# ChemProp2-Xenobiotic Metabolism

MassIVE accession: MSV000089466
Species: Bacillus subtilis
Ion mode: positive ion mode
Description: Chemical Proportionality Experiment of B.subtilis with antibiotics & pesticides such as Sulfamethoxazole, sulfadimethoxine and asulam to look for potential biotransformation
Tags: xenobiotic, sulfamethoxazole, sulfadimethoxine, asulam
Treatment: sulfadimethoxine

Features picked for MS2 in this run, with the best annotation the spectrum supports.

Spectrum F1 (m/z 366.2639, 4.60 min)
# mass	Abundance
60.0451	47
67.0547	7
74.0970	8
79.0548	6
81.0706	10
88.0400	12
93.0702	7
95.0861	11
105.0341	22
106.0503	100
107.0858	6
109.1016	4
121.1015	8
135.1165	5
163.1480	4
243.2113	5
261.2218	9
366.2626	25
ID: Likely formula C21H35NO4 ([M+H]+, ion C21H36NO4+). Likely class: Carboxylic acids and derivatives.
Peaks: 60.0451 C2H6NO+; 67.0547 C5H7+; 74.0970 C4H12N+; 79.0548 C6H7+; 81.0706 C6H9+; 88.0400 C3H6NO2+; 93.0702 C7H9+; 95.0861 C7H11+; 105.0341 C7H5O+; 106.0503 C3H8NO3+; 107.0858 C8H11+; 109.1016 C8H13+; 121.1015 C9H13+; 135.1165 C10H15+; 163.1480 C12H19+; 243.2113 C18H27+; 261.2218 C18H29O+; 366.2626 precursor

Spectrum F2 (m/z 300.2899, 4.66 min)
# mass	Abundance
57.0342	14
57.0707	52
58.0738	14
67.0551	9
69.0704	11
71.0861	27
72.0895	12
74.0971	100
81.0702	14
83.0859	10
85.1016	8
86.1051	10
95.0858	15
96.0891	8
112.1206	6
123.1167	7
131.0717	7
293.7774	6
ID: The ion is C18H38NO2+.
Peaks: 57.0342 C3H5O+; 57.0707 C4H9+; 67.0551 C5H7+; 69.0704 C5H9+; 71.0861 C5H11+; 74.0971 C4H12N+; 81.0702 C6H9+; 83.0859 C6H11+; 85.1016 C6H13+; 95.0858 C7H11+; 123.1167 C9H15+

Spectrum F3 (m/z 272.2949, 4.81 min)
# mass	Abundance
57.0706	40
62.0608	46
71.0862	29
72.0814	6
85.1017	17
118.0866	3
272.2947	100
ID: Likely formula C17H37NO ([M+H]+, ion C17H38NO+).
Chance of each structure for C17H37NO [M+H]+: CCCCCCCCCCCCCC(C)NCCO (in silico) (0.12); 2-pentadecoxyethanamine, CCCCCCCCCCCCCCCOCCN (0.10); something else (0.78)
Peaks: 57.0706 C4H9+; 62.0608 C2H8NO+; 71.0862 C5H11+; 72.0814 C4H10N+; 85.1017 C6H13+; 272.2947 precursor

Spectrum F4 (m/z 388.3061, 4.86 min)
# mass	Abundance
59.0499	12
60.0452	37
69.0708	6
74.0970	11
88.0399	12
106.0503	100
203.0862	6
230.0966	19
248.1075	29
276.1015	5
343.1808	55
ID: Likely formula C21H41NO5 ([M+H]+, ion C21H42NO5+). Likely class: Carboxylic acids and derivatives.
Chance of each structure for C21H41NO5 [M+H]+: CCCCCCC(O)CCCCCCCCCCC(=O)NC(CO)C(=O)O (in silico) (0.09); CCCCCCCCCCCCCCCC(O)CC(=O)NC(CO)C(=O)O (in silico) (0.08); something else (0.83)
Peaks: 59.0499 C3H7O+; 60.0452 C2H6NO+; 69.0708 C5H9+; 74.0970 C4H12N+; 88.0399 C3H6NO2+; 106.0503 C3H8NO3+

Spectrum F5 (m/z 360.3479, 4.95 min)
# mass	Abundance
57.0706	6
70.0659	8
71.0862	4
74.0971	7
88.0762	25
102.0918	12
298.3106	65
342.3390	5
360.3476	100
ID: Likely formula C21H45NO3 ([M+H]+, ion C21H46NO3+). Likely class: Organonitrogen compounds.
Chance of each structure for C21H45NO3 [M+H]+: CCCCCCCCCCCCCCCN(CCO)CCOCCO (in silico) (0.22); something else (0.78)
Peaks: 57.0706 C4H9+; 70.0659 C4H8N+; 71.0862 C5H11+; 74.0971 C4H12N+; 88.0762 C4H10NO+; 102.0918 C5H12NO+; 298.3106 C19H40NO+; 360.3476 precursor

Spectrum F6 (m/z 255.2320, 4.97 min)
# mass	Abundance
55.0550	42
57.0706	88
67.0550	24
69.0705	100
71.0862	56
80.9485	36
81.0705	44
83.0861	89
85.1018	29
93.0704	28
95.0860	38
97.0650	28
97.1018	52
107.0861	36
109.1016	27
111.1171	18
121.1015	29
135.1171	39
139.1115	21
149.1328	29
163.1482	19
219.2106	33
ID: The ion is C16H31O2+. Likely class: Fatty Acyls.
Peaks: 55.0550 C4H7+; 57.0706 C4H9+; 67.0550 C5H7+; 69.0705 C5H9+; 71.0862 C5H11+; 81.0705 C6H9+; 83.0861 C6H11+; 85.1018 C6H13+; 93.0704 C7H9+; 95.0860 C7H11+; 97.0650 C6H9O+; 97.1018 C7H13+; 107.0861 C8H11+; 109.1016 C8H13+; 111.1171 C8H15+; 121.1015 C9H13+; 135.1171 C10H15+; 139.1115 C9H15O+; 219.2106 C16H27+

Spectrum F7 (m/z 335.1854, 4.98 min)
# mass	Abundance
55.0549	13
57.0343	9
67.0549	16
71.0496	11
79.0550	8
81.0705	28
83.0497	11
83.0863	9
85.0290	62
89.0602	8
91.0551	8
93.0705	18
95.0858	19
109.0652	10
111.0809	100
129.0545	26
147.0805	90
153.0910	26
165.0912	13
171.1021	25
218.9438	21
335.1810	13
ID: The ion is C19H27O5+.
Peaks: 55.0549 C4H7+; 57.0343 C3H5O+; 67.0549 C5H7+; 71.0496 C4H7O+; 79.0550 C6H7+; 81.0705 C6H9+; 83.0497 C5H7O+; 83.0863 C6H11+; 85.0290 C4H5O2+; 91.0551 C7H7+; 93.0705 C7H9+; 95.0858 C7H11+; 109.0652 C7H9O+; 111.0809 C7H11O+; 129.0545 C6H9O3+; 147.0805 C10H11O+; 153.0910 C9H13O2+; 165.0912 C10H13O2+; 171.1021 C9H15O3+

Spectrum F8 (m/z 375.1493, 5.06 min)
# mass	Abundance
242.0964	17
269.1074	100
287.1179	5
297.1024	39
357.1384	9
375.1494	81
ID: Likely formula C26H18N2O ([M+H]+, ion C26H19N2O+).
Peaks: 242.0964 C18H12N+; 269.1074 C19H13N2+; 287.1179 C19H15N2O+; 297.1024 C20H13N2O+; 357.1384 C26H17N2+; 375.1494 precursor
